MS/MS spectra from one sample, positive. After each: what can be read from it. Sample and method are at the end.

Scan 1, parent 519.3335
175.1488 ... 100 (C13H19+)
173.1332 ... 98 (C13H17+)
145.1017 ... 67 (C11H13+)
159.1174 ... 59 (C12H15+)
191.1438 ... 55 (C13H19O+)
119.0861 ... 54 (C9H11+)
95.0863 ... 47 (C7H11+)
187.1488 ... 47 (C14H19+)
189.1282 ... 46 (C13H17O+)
253.0869 ... 39 (C16H13O3+)
107.0862 ... 39 (C8H11+)
171.1173 ... 38 (C13H15+)
105.0706 ... 38 (C8H9+)
185.1333 ... 38 (C14H17+)
161.0966 ... 38 (C11H13O+)
201.1646 ... 35 (C15H21+)
135.1174 ... 35 (C10H15+)
199.1489 ... 35 (C15H19+)
133.1017 ... 35 (C10H13+)
161.1330 ... 34 (C12H17+)
229.1594 ... 34 (C16H21O+)
121.1018 ... 33 (C9H13+)
147.1173 ... 33 (C11H15+)
215.1439 ... 32 (C15H19O+)
131.0861 ... 31 (C10H11+)
157.1017 ... 31 (C12H13+)
109.1018 ... 25 (C8H13+)
203.1440 ... 24 (C14H19O+)
Call: C30H47O7+; most likely C30H46O7 as [M+H]+. No structure assigned. (p = 0.90). Eluted at 13.6 min.

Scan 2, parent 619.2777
148.0762 ... 100 (C9H10NO+)
140.0711 ... 95 (C7H10NO2+)
287.1402 ... 72 (C16H19N2O3+)
289.1558 ... 72 (C16H21N2O3+)
434.2094 ... 22 (C25H28N3O4+)
435.2172 ... 10
122.0607 ... 10 (C7H8NO+)
460.1890 ... 7 (C26H26N3O5+)
392.1980 ... 6 (C23H26N3O3+)
261.1245 ... 6 (C14H17N2O3+)
461.1962 ... 5
146.0606 ... 5 (C9H8NO+)
229.1344 ... 4 (C14H17N2O+)
271.1451 ... 4
313.1201 ... 4
416.1983 ... 3
190.0509 ... 3
174.0555 ... 3
402.1830 ... 2
Call: C33H39N4O8+; most likely C33H38N4O8 as [M+H]+. No structure assigned. Likely class: Tetrapyrroles and derivatives. (p = 0.90). Eluted at 13.6 min.
Chance of each structure for C33H38N4O8 [M+H]+: C=CC1=C(C)C(Cc2[nH]c(C3c4[nH]c(CC5NC(=O)C(C)=C5CCO)c(C)c4C(=O)C3C(=O)O)c(CCC(=O)O)c2C)NC1=O (in silico): 0.19; other: 0.81

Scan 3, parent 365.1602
273.1494 ... 100 (C17H21O3+ loss of C2H4O4)
245.1181 ... 72 (C15H17O3+)
301.1448 ... 65 (C18H21O4+ loss of CH2O2 + H2O)
273.1135 ... 64 (C16H17O4+ loss of C3H8O3)
291.1239 ... 50 (C16H19O5+ loss of C3H6O2)
319.1556 ... 20 (C18H23O5+ loss of CH2O2)
255.1388 ... 12 (C17H19O2+)
227.1437 ... 12 (C16H19O+)
229.1235 ... 11 (C15H17O2+)
329.2123 ... 10
222.1248 ... 10
201.0920 ... 10 (C13H13O2+)
199.1127 ... 10 (C14H15O+)
227.1082 ... 10 (C15H15O2+)
185.1333 ... 9 (C14H17+)
251.0672 ... 9
159.1174 ... 7 (C12H15+)
347.1501 ... 7 (C19H23O6+ loss of H2O)
311.2013 ... 6
247.1337 ... 6 (C15H19O3+)
283.1338 ... 5 (C18H19O3+ loss of CH6O4)
275.1654 ... 5 (C17H23O3+ loss of C2H2O4)
319.1276 ... 5
95.0864 ... 5 (C7H11+)
81.0708 ... 5 (C6H9+)
217.1231 ... 5 (C14H17O2+)
116.0713 ... 5
121.1018 ... 5 (C9H13+)
Call: C19H25O7+; most likely C19H24O7 as [M+H]+. No structure assigned. (p = 0.87). Eluted at 13.7 min.

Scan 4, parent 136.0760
118.0657 ... 100 (C8H8N+ loss of H2O)
136.0761 ... 69 (C8H10NO+ (precursor))
94.0659 ... 14 (C6H8N+ loss of C2H2O)
91.0550 ... 11 (C7H7+ loss of CH3NO)
119.0691 ... 3
Call: The ion is C8H10NO+. (p = 1.00). Eluted at 13.7 min.

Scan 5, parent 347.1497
273.1495 ... 100 (C17H21O3+ loss of C2H2O3)
245.1180 ... 83 (C15H17O3+)
273.1134 ... 54 (C16H17O4+ loss of C3H6O2)
253.0868 ... 49 (C16H13O3+ loss of C3H10O3)
301.1447 ... 40 (C18H21O4+ loss of CH2O2)
291.1241 ... 28 (C16H19O5+ loss of C3H4O)
255.1390 ... 24 (C17H19O2+ loss of C2H4O4)
185.1332 ... 19 (C14H17+)
227.1435 ... 19 (C16H19O+)
227.1078 ... 19 (C15H15O2+)
271.0978 ... 18 (C16H15O4+ loss of C3H8O2)
199.1128 ... 16 (C14H15O+)
229.1230 ... 15 (C15H17O2+)
201.0919 ... 15 (C13H13O2+)
275.2015 ... 13
95.0863 ... 13 (C7H11+)
81.0707 ... 12 (C6H9+)
109.1019 ... 11 (C8H13+)
293.2122 ... 9
133.1018 ... 9 (C10H13+)
135.1173 ... 9 (C10H15+)
319.1551 ... 9 (C18H23O5+ loss of CO)
107.0863 ... 9 (C8H11+)
121.1018 ... 7 (C9H13+)
147.1173 ... 7 (C11H15+)
123.0810 ... 7 (C8H11O+)
137.1329 ... 7 (C10H17+)
119.0862 ... 7 (C9H11+)
Call: The ion is C19H23O6+. (p = 1.00). Eluted at 13.7 min.

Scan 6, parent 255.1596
123.0811 ... 100 (C8H11O+)
219.1389 ... 58 (C14H19O2+ loss of 2 H2O)
95.0863 ... 57 (C7H11+)
81.0708 ... 43 (C6H9+)
109.1018 ... 41 (C8H13+)
107.0862 ... 40 (C8H11+)
179.1073 ... 39 (C11H15O2+ loss of C3H8O2)
191.1438 ... 38 (C13H19O+ loss of CH2O2 + H2O)
121.1018 ... 37 (C9H13+)
237.1492 ... 35 (C14H21O3+ loss of H2O)
173.1330 ... 35 (C13H17+ loss of CH6O4)
137.0967 ... 34 (C9H13O+)
97.0656 ... 32 (C6H9O+)
159.1175 ... 29 (C12H15+ loss of C2H8O4)
139.0759 ... 29 (C8H11O2+)
93.0707 ... 28 (C7H9+)
177.1283 ... 27 (C12H17O+ loss of C2H6O3)
135.1174 ... 27 (C10H15+)
195.1390 ... 24 (C12H19O2+ loss of C2H4O2)
99.0813 ... 23
125.0603 ... 22
69.0708 ... 22 (C5H9+)
201.1284 ... 21 (C14H17O+ loss of 3 H2O)
67.0553 ... 20 (C5H7+)
119.0862 ... 20 (C9H11+)
85.0656 ... 19 (C5H9O+)
255.1572 ... 19
195.1026 ... 18
Call: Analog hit: Dihydroartemisinin | CC1CCC2C(C)C(O)OC3OC4(C)CCC1C32OO4 | [M+H-H2O]+ | delta -12.0000 | -C. That gives C14H23O4+. The link is tentative. Eluted at 13.7 min.

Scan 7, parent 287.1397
116.0712 ... 100 (C5H10NO2+)
130.0656 ... 71 (C9H8N+)
70.0661 ... 24 (C4H8N+)
172.0763 ... 17 (C11H10NO+)
241.0869 ... 16 (C15H13O3+ loss of CH6N2)
149.1330 ... 13
81.0707 ... 12 (C6H9+)
95.0863 ... 12 (C7H11+)
241.0504 ... 12
269.0820 ... 12
111.1175 ... 11 (C8H15+)
287.1400 ... 9 (C16H19N2O3+ (precursor))
93.0706 ... 9 (C7H9+)
86.0973 ... 8 (C5H12N+)
135.1174 ... 8 (C10H15+)
109.1019 ... 8 (C8H13+)
121.1018 ... 8 (C9H13+)
76.0402 ... 8 (C2H6NO2+)
195.1388 ... 8
69.0708 ... 7 (C5H9+)
107.0862 ... 7 (C8H11+)
97.0655 ... 7 (C6H9O+)
177.1282 ... 7 (C12H17O+)
105.0341 ... 7 (C7H5O+)
159.1174 ... 6 (C12H15+)
233.1546 ... 5
128.1076 ... 5 (C7H14NO+)
153.1279 ... 5
Call: The ion is C16H19N2O3+. (p = 1.00). Eluted at 13.7 min.

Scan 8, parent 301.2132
86.0973 ... 100 (C5H12N+)
156.1389 ... 66 (C9H18NO+)
72.0817 ... 46 (C4H10N+)
97.0656 ... 46 (C6H9O+)
142.1232 ... 41 (C8H16NO+)
99.0448 ... 25 (C5H7O2+)
101.0605 ... 24 (C5H9O2+)
115.0760 ... 22 (C6H11O2+)
107.0863 ... 15 (C8H11+)
95.0863 ... 15 (C7H11+)
184.1341 ... 14 (C10H18NO2+)
170.1182 ... 13 (C9H16NO2+)
237.1494 ... 13 (C14H21O3+ loss of CH8N2O)
132.1025 ... 13 (C6H14NO2+)
109.1019 ... 12 (C8H13+)
123.0811 ... 11 (C8H11O+)
121.1018 ... 9 (C9H13+)
219.1388 ... 9 (C14H19O2+ loss of CH10N2O2)
301.2168 ... 9 (C15H29N2O4+ (precursor))
118.0869 ... 8 (C5H12NO2+)
137.0968 ... 7 (C9H13O+)
69.0709 ... 6 (C5H9+)
247.1702 ... 6
59.0502 ... 6 (C3H7O+)
135.1174 ... 6 (C10H15+)
113.0602 ... 5 (C6H9O2+)
81.0708 ... 5 (C6H9+)
109.0654 ... 5 (C7H9O+)
Call: C15H29N2O4+; most likely C15H28N2O4 as [M+H]+. No structure assigned. (p = 0.99). Eluted at 13.7 min.

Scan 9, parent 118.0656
91.0551 ... 100 (C7H7+ loss of HCN)
118.0658 ... 54 (C8H8N+ (precursor))
72.0818 ... 34
59.0502 ... 15
55.0552 ... 6
101.0606 ... 5
77.0239 ... 2
62.0247 ... 2
Call: The ion is C8H8N+. (p = 0.97). Eluted at 13.7 min.

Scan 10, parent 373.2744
355.2642 ... 100 (C24H35O2+ loss of H2O)
177.1281 ... 22 (C12H17O+)
159.1173 ... 20 (C12H15+)
294.2440 ... 19
109.1018 ... 16 (C8H13+)
81.0707 ... 16 (C6H9+)
212.1655 ... 16
121.1018 ... 16 (C9H13+)
95.0863 ... 15 (C7H11+)
337.2544 ... 15 (C24H33O+ loss of 2 H2O)
373.2748 ... 14 (C24H37O3+ (precursor))
107.0862 ... 14 (C8H11+)
123.1174 ... 13 (C9H15+)
161.1331 ... 13 (C12H17+)
147.1174 ... 12 (C11H15+)
133.1017 ... 12 (C10H13+)
221.1541 ... 12 (C14H21O2+)
247.1702 ... 12 (C16H23O2+)
301.2165 ... 11 (C20H29O2+ loss of C4H8O)
135.1173 ... 11 (C10H15+)
213.1649 ... 10 (C16H21+)
145.1016 ... 10 (C11H13+)
319.2319 ... 9
119.0861 ... 9 (C9H11+)
245.1544 ... 9 (C16H21O2+)
93.0705 ... 8 (C7H9+)
149.1329 ... 8 (C11H17+)
91.0588 ... 8
Call: The ion is C24H37O3+. Likely class: Steroids and steroid derivatives. (p = 1.00). Eluted at 13.8 min.

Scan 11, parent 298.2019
149.1330 ... 100 (C11H17+)
205.1595 ... 44 (C14H21O+ loss of C2H7NO3)
147.1174 ... 39 (C11H15+)
107.0862 ... 34 (C8H11+)
111.0811 ... 31 (C7H11O+)
95.0863 ... 30 (C7H11+)
223.1698 ... 30 (C14H23O2+ loss of C2H5NO2)
57.0345 ... 26 (C3H5O+)
93.0707 ... 25 (C7H9+)
121.1018 ... 25 (C9H13+)
177.1645 ... 25 (C13H21+)
187.1485 ... 22 (C14H19+)
81.0707 ... 21 (C6H9+)
133.1017 ... 18 (C10H13+)
111.0446 ... 17 (C6H7O2+)
109.1019 ... 16 (C8H13+)
76.0403 ... 16 (C2H6NO2+)
123.1174 ... 14 (C9H15+)
113.0604 ... 14 (C6H9O2+)
105.0706 ... 13 (C8H9+)
123.0811 ... 13 (C8H11O+)
151.1120 ... 12 (C10H15O+)
109.0655 ... 12 (C7H9O+)
85.0657 ... 11 (C5H9O+)
125.0968 ... 11 (C8H13O+)
97.0656 ... 10 (C6H9O+)
69.0707 ... 9 (C5H9+)
193.1234 ... 9 (C12H17O2+)
Call: The ion is C16H28NO4+. (p = 1.00). Eluted at 13.8 min.

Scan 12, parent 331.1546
253.0866 ... 100 (C16H13O3+ loss of C3H10O2)
271.0974 ... 41 (C16H15O4+ loss of C3H8O)
285.1498 ... 16 (C18H21O3+ loss of CH2O2)
211.0760 ... 11 (C14H11O2+)
277.2176 ... 9
287.0825 ... 7
239.1438 ... 6 (C17H19O+ loss of C2H4O4)
267.1388 ... 6 (C18H19O2+ loss of CH2O2 + H2O)
121.1017 ... 5 (C9H13+)
95.0863 ... 5 (C7H11+)
285.0780 ... 5
135.1174 ... 4 (C10H15+)
254.0902 ... 4
81.0707 ... 4
107.0862 ... 4
109.1019 ... 3
93.0706 ... 3
313.2176 ... 3
193.1019 ... 2
241.1595 ... 2
147.1173 ... 2
149.1329 ... 2
313.1089 ... 2
257.1541 ... 2
123.0809 ... 2
285.1844 ... 2
272.1003 ... 2
Call: The ion is C19H23O5+. (p = 1.00). Eluted at 13.8 min.

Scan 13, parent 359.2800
109.1018 ... 100 (C8H13+)
95.0862 ... 76 (C7H11+)
81.0707 ... 65 (C6H9+)
305.2493 ... 48 (C20H33O2+ loss of 3 H2O)
149.1330 ... 44 (C11H17+)
127.1122 ... 41 (C8H15O+)
123.1174 ... 38 (C9H15+)
121.1017 ... 37 (C9H13+)
135.1173 ... 35 (C10H15+)
107.0862 ... 32 (C8H11+)
341.2484 ... 30
163.1485 ... 27 (C12H19+)
287.2377 ... 22 (C20H31O+ loss of H8O4)
161.1331 ... 22 (C12H17+)
93.0706 ... 22 (C7H9+)
137.1330 ... 20 (C10H17+)
177.1644 ... 20 (C13H21+)
268.0280 ... 19
119.0860 ... 19 (C9H11+)
159.1171 ... 18 (C12H15+)
69.0708 ... 18 (C5H9+)
85.0656 ... 17 (C5H9O+)
99.0812 ... 17 (C6H11O+)
147.1172 ... 17 (C11H15+)
189.1645 ... 16 (C14H21+)
97.0655 ... 16 (C6H9O+)
109.0655 ... 16 (C7H9O+)
137.0965 ... 14 (C9H13O+)
Call: C20H39O5+; most likely C20H38O5 as [M+H]+. No structure assigned. (p = 0.93). Eluted at 13.8 min.

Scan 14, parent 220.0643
145.9911 ... 100 (C4H4NO3S+ loss of C4H10O)
220.0646 ... 70 (C8H14NO4S+ (precursor))
57.0709 ... 28 (C4H9+)
84.0816 ... 27 (C5H10N+)
69.0708 ... 24 (C5H9+)
174.0590 ... 21 (C7H12NO2S+ loss of CH2O2)
202.1231 ... 19
71.9912 ... 13 (C2H2NS+)
59.9912 ... 11 (CH2NS+)
100.0766 ... 10 (C5H10NO+)
99.9859 ... 10 (C3H2NOS+)
120.9960 ... 8 (C3H5O3S+ loss of C5H9NO)
102.0017 ... 8 (C3H4NOS+)
101.0428 ... 8 (C5H9S+)
146.0612 ... 7
74.9909 ... 6 (C2H3OS+)
117.9965 ... 5 (C3H4NO2S+)
90.0016 ... 5 (C2H4NOS+)
102.9856 ... 4 (C3H3O2S+)
159.1170 ... 4
118.9806 ... 4 (C3H3O3S+)
69.0345 ... 4
164.0017 ... 4
119.0860 ... 4
95.0863 ... 4
109.1017 ... 4
93.0014 ... 3
201.1283 ... 3
Call: C8H14NO4S+; most likely C8H13NO4S as [M+H]+. No structure assigned. (p = 0.90). Eluted at 13.8 min.

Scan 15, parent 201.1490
147.1174 ... 100 (C11H15+ loss of 3 H2O)
123.1174 ... 90 (C9H15+ loss of C2H6O3)
85.0657 ... 90 (C5H9O+)
165.1280 ... 81 (C11H17O+ loss of 2 H2O)
81.0708 ... 56 (C6H9+)
95.0863 ... 48 (C7H11+)
183.1389 ... 35 (C11H19O2+ loss of H2O)
109.1019 ... 34 (C8H13+ loss of C3H8O3)
107.0862 ... 33 (C8H11+ loss of C3H10O3)
105.0706 ... 31 (C8H9+ loss of C3H12O3)
121.1018 ... 28 (C9H13+ loss of C2H8O3)
69.0709 ... 25 (C5H9+)
127.0760 ... 24 (C7H11O2+ loss of C4H10O)
137.1330 ... 24 (C10H17+ loss of CH2O2 + H2O)
125.0968 ... 24 (C8H13O+ loss of C3H8O2)
113.0605 ... 22 (C6H9O2+ loss of C5H12O)
141.0917 ... 19 (C8H13O2+ loss of C3H8O)
123.0811 ... 18 (C8H11O+ loss of C3H10O2)
97.0655 ... 18 (C6H9O+)
119.0862 ... 16 (C9H11+ loss of C2H10O3)
57.0709 ... 15 (C4H9+)
113.0969 ... 15 (C7H13O+ loss of C4H8O2)
101.0606 ... 15 (C5H9O2+)
93.0707 ... 14 (C7H9+)
109.0656 ... 14 (C7H9O+ loss of C4H12O2)
137.0967 ... 14 (C9H13O+ loss of C2H8O2)
67.0552 ... 14 (C5H7+)
83.0864 ... 13 (C6H11+)
Call: The ion is C11H21O3+. (p = 1.00). Eluted at 13.8 min.

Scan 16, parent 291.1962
133.1018 ... 100 (C10H13+)
291.1962 ... 79 (C18H27O3+ (precursor))
273.1861 ... 54 (C18H25O2+ loss of H2O)
175.1124 ... 50 (C12H15O+)
147.1175 ... 44 (C11H15+)
193.1231 ... 41 (C12H17O2+ loss of C6H10O)
119.0862 ... 27 (C9H11+)
105.0706 ... 26 (C8H9+)
131.0862 ... 26 (C10H11+)
255.1754 ... 25 (C18H23O+ loss of 2 H2O)
91.0549 ... 25 (C7H7+)
145.1018 ... 24 (C11H13+)
107.0862 ... 24 (C8H11+)
95.0863 ... 23 (C7H11+)
81.0708 ... 21 (C6H9+)
245.0842 ... 19
67.0552 ... 18 (C5H7+)
237.1657 ... 17 (C18H21+ loss of 3 H2O)
161.0967 ... 16 (C11H13O+)
123.0810 ... 16 (C8H11O+)
149.0966 ... 15 (C10H13O+)
121.1019 ... 15 (C9H13+)
147.0811 ... 15 (C10H11O+)
243.0780 ... 14
93.0707 ... 14 (C7H9+)
109.1018 ... 13 (C8H13+)
79.0551 ... 13 (C6H7+)
135.0809 ... 13 (C9H11O+)
Call: The ion is C18H27O3+. (p = 1.00). Eluted at 13.9 min.

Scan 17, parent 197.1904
123.1174 ... 100 (C9H15+ loss of C4H10O)
109.1018 ... 92 (C8H13+ loss of C5H12O)
95.0863 ... 63 (C7H11+)
137.1329 ... 45 (C10H17+ loss of C3H8O)
81.0707 ... 37 (C6H9+)
179.1801 ... 32 (C13H23+ loss of H2O)
97.1019 ... 28 (C7H13+)
83.0864 ... 22 (C6H11+)
137.0966 ... 16
67.0552 ... 11 (C5H7+)
69.0708 ... 11 (C5H9+)
139.0759 ... 11
151.1124 ... 10
133.1016 ... 9
179.1074 ... 9
55.0553 ... 8 (C4H7+)
57.0709 ... 7 (C4H9+)
123.0812 ... 7
121.1017 ... 6
107.0863 ... 6 (C8H11+ loss of C5H14O)
93.0707 ... 6 (C7H9+)
137.0604 ... 5
119.0861 ... 5
97.0656 ... 5 (C6H9O+)
161.1331 ... 4
152.1438 ... 4
179.1447 ... 4
161.0965 ... 4
Call: The ion is C13H25O+. (p = 0.92). Eluted at 13.9 min.

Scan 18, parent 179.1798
109.1019 ... 100 (C8H13+ loss of C5H10)
123.1174 ... 83 (C9H15+ loss of C4H8)
95.0863 ... 62 (C7H11+ loss of C6H12)
179.1801 ... 41 (C13H23+ (precursor))
81.0708 ... 36 (C6H9+ loss of C7H14)
161.0967 ... 24
119.0862 ... 22
137.1329 ... 16 (C10H17+ loss of C3H6)
59.0502 ... 15
57.0709 ... 14 (C4H9+)
137.0966 ... 14
67.0552 ... 13 (C5H7+)
133.1017 ... 13
83.0864 ... 11 (C6H11+ loss of C7H12)
121.0654 ... 11
69.0708 ... 10 (C5H9+)
105.0705 ... 7
161.1331 ... 6
91.0551 ... 6
97.1021 ... 6 (C7H13+ loss of C6H10)
161.0602 ... 6
107.0863 ... 6 (C8H11+ loss of C5H12)
137.0603 ... 5
121.1015 ... 5 (C9H13+ loss of C4H10)
151.1123 ... 5
123.0450 ... 5
152.1073 ... 5
133.0655 ... 5
Call: The ion is C13H23+. (p = 1.00). Eluted at 13.9 min.

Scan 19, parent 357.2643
95.0863 ... 100 (C7H11+)
81.0707 ... 95 (C6H9+)
109.1019 ... 92 (C8H13+)
123.1174 ... 88 (C9H15+)
121.1017 ... 65 (C9H13+)
109.0655 ... 62 (C7H9O+)
95.0499 ... 59 (C6H7O+)
107.0862 ... 55 (C8H11+)
97.0656 ... 54 (C6H9O+)
137.1330 ... 49 (C10H17+)
165.0916 ... 49 (C10H13O2+)
69.0708 ... 46 (C5H9+)
111.0811 ... 45 (C7H11O+)
135.1174 ... 43 (C10H15+)
123.0811 ... 42 (C8H11O+)
303.2323 ... 41 (C20H31O2+ loss of 3 H2O)
113.0604 ... 41 (C6H9O2+)
83.0863 ... 38 (C6H11+)
93.0706 ... 38 (C7H9+)
133.1017 ... 37 (C10H13+)
311.2781 ... 36
147.1175 ... 34 (C11H15+)
310.2747 ... 34
139.1122 ... 34 (C9H15O+)
137.0966 ... 34 (C9H13O+)
169.0865 ... 32 (C9H13O3+)
321.2464 ... 30
97.1018 ... 29 (C7H13+)
Call: The ion is C20H37O5+. (p = 1.00). Eluted at 13.9 min.

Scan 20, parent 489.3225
161.1330 ... 100 (C12H17+)
173.1331 ... 54 (C13H17+)
159.1174 ... 48 (C12H15+)
187.1488 ... 31 (C14H19+)
133.1017 ... 30 (C10H13+)
145.1017 ... 30 (C11H13+)
119.0861 ... 30 (C9H11+)
95.0863 ... 25 (C7H11+)
157.1017 ... 24 (C12H13+)
171.1174 ... 23 (C13H15+)
107.0862 ... 21 (C8H11+)
189.1281 ... 21 (C13H17O+)
147.1173 ... 19 (C11H15+)
185.1332 ... 19 (C14H17+)
175.1488 ... 19 (C13H19+)
131.0861 ... 17 (C10H11+)
105.0705 ... 17 (C8H9+)
229.1595 ... 17 (C16H21O+)
205.1230 ... 17
121.1018 ... 17 (C9H13+)
199.1490 ... 17 (C15H19+)
177.1280 ... 16
135.1173 ... 15 (C10H15+)
81.0707 ... 15
201.1647 ... 14 (C15H21+)
215.1440 ... 14 (C15H19O+)
219.1388 ... 13
109.1018 ... 13
Call: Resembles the [M+H]+ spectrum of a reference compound (CC1CCC2(C(=O)O)CCC3(C)C(=CCC4C5(C)C(O)C(O)C(O)C(C)(C)C5CCC43C)C2C1(C)O, m/z 505.3524); the precursor differs by -CH4. Likely C29H44O6, observed as [M+H]+. The scaffold is a hypothesis. Eluted at 13.9 min.

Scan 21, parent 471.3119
161.1330 ... 100 (C12H17+)
159.1175 ... 42 (C12H15+)
173.1331 ... 39 (C13H17+)
119.0861 ... 37 (C9H11+)
145.1017 ... 35 (C11H13+)
133.1017 ... 34 (C10H13+)
95.0863 ... 32 (C7H11+)
107.0862 ... 28 (C8H11+)
147.1173 ... 26 (C11H15+)
121.1018 ... 25 (C9H13+)
187.1489 ... 24 (C14H19+)
157.1017 ... 24 (C12H13+)
171.1173 ... 24 (C13H15+)
105.0705 ... 22 (C8H9+)
81.0707 ... 22 (C6H9+)
109.1019 ... 22 (C8H13+)
175.1488 ... 20 (C13H19+)
185.1334 ... 18 (C14H17+)
131.0860 ... 17 (C10H11+)
201.1645 ... 17 (C15H21+)
135.1172 ... 17 (C10H15+)
189.1282 ... 17 (C13H17O+)
93.0706 ... 16 (C7H9+)
229.1598 ... 16 (C16H21O+)
161.0968 ... 15 (C11H13O+)
199.1489 ... 15 (C15H19+)
205.1231 ... 15 (C13H17O2+)
215.1441 ... 15 (C15H19O+)
Call: The ion is C29H43O5+. (p = 0.98). Eluted at 13.9 min.

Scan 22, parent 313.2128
116.0712 ... 100 (C5H10NO2+)
86.0972 ... 50 (C5H12N+)
70.0661 ... 29 (C4H8N+)
253.0868 ... 26
170.1545 ... 16 (C10H20NO+)
154.1231 ... 7 (C9H16NO+)
93.0707 ... 6 (C7H9+)
121.1018 ... 6 (C9H13+)
95.0863 ... 6 (C7H11+)
81.0708 ... 5 (C6H9+)
123.0810 ... 5 (C8H11O+)
135.1175 ... 5 (C10H15+)
107.0863 ... 5 (C8H11+)
109.1018 ... 5 (C8H13+)
149.1331 ... 4 (C11H17+)
198.1498 ... 4
97.0656 ... 3
159.1174 ... 3
133.1017 ... 3
67.0552 ... 3
125.0967 ... 3
285.1858 ... 3
119.0861 ... 3
147.1174 ... 3
277.2170 ... 3
137.0603 ... 3
85.0656 ... 3
267.1765 ... 3
Call: C16H29N2O4+; most likely C16H28N2O4 as [M+H]+. No structure assigned. Likely class: Carboxylic acids and derivatives. (p = 0.99). Eluted at 13.9 min.

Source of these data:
Sample origin: Mus musculus
MS platform: Q-Exactive
Study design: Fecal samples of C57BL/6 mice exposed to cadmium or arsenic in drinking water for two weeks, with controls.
Time: 2 weeks exposure
Strain: C57BL/6
Medium: drinking water
Method: nanoLC Q-Exactive positive DDA
Material: feces
Title: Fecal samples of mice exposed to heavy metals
